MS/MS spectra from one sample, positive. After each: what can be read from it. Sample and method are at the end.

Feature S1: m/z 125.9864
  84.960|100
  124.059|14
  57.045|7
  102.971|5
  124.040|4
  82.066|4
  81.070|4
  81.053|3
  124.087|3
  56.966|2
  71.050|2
Unknown. RT = 1.2 min

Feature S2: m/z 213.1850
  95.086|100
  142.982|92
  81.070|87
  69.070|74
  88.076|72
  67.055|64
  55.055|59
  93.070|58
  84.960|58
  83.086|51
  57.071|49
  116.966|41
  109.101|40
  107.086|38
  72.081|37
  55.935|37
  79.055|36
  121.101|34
Fragment formulas: 95.086 C7H11+, 81.070 C6H9+, 69.070 C5H9+. Ion C13H25O2+, likely [M+H]+ of C13H24O2; structure open. RT = 1.2 min

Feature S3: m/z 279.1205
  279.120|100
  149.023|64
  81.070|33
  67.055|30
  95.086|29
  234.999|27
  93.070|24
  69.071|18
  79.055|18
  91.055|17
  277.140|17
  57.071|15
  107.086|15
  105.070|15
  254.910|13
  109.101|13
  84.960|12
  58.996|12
The ion is C13H20NaO5+. Another ion of the same compound would help confirm this. RT = 2.3 min

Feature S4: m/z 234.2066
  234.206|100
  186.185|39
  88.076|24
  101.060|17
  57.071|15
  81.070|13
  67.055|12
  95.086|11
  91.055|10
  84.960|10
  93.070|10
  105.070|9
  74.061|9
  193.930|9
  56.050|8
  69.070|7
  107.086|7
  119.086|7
The ion is C12H28NO3+. Another ion of the same compound would help confirm this. RT = 2.4 min

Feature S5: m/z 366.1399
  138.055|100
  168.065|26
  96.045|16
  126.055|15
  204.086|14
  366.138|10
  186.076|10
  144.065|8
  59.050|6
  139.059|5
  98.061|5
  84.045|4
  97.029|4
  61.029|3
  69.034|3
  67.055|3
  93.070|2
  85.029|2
Assigned ions: 168.065 C8H10NO3+, 138.055 C7H8NO2+, 96.045 C5H6NO+. C14H25NO11, seen as [M+H-H2O]+. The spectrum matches Glycan Lacto-N-biose, CC(=O)NC1C(O)OC(CO)C(O)C1OC1OC(CO)C(O)C(O)C1O (MSI level 2). Alternative with the same formula: Gal.beta.1-4GlcNAc (CC(=O)NC1C(O)OC(CO)C(OC2OC(CO)C(O)C(O)C2O)C1O). RT = 2.4 min

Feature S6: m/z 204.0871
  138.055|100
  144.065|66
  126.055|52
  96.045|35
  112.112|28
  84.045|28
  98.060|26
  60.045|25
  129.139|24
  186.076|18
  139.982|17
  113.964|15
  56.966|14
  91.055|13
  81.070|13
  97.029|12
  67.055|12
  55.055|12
Peaks explained: 144.065 C6H10NO3+, 138.055 C7H8NO2+. The ion is C8H14NO5+. RT = 2.4 min

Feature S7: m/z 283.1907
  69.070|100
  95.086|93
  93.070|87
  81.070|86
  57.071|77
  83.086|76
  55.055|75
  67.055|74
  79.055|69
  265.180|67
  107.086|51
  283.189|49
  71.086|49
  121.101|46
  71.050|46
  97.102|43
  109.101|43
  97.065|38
Fragments: 95.086 C7H11+, 93.070 C7H9+, 81.070 C6H9+, 69.070 C5H9+. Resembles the [M+H]+ spectrum of FA 20:3;O2 (m/z 339.2530); the precursor differs by -C4H8. So [M+H]+ of C16H26O4. Suggests C4H8 fewer (shorter chain). The scaffold is a hypothesis. RT = 2.5 min

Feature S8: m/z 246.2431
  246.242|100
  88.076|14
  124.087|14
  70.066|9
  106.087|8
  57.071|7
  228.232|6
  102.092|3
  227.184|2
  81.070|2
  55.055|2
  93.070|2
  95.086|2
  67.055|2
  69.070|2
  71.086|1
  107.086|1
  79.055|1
Main product ions: 228.232 C14H30NO+, 57.071 C4H9+. The ion is C14H32NO2+. RT = 2.5 min

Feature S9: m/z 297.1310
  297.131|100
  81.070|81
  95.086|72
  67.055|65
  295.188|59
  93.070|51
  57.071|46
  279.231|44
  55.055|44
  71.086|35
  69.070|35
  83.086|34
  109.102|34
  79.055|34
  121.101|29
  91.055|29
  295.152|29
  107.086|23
The ion is C13H22NaO6+. Another ion of the same compound would help confirm this. RT = 2.5 min

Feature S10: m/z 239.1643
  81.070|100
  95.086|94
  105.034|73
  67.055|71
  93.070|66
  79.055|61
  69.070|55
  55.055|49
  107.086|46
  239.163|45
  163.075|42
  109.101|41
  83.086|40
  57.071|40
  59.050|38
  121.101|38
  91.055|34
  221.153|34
Assigned ions: 95.086 C7H11+, 81.070 C6H9+, 67.055 C5H7+. Level 3: related to FA 18:3;O, with -C4H8 (-56.0626 Da). So [M+H]+ of C14H22O3. The scaffold is a hypothesis. RT = 2.6 min

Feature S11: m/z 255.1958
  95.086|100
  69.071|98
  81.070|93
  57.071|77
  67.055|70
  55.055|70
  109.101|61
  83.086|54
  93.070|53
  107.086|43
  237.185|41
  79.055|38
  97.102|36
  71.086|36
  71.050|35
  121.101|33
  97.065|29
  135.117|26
Fragments: 95.086 C7H11+, 69.071 C5H9+. The ion is C15H27O3+. RT = 2.6 min

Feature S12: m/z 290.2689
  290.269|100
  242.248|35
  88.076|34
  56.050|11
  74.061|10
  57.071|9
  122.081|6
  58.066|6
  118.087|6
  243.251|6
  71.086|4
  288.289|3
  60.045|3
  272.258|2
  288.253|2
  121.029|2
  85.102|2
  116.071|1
Fragment formulas: 242.248 C15H32NO+, 88.076 C4H10NO+, 74.061 C3H8NO+, 56.050 C3H6N+. The ion is C16H36NO3+. Likely class: Organonitrogen compounds. RT = 2.6 min

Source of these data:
Instrument: Q Exactive
Method: C8 column, positive mode, Q Exactive
Run type: blank
Study: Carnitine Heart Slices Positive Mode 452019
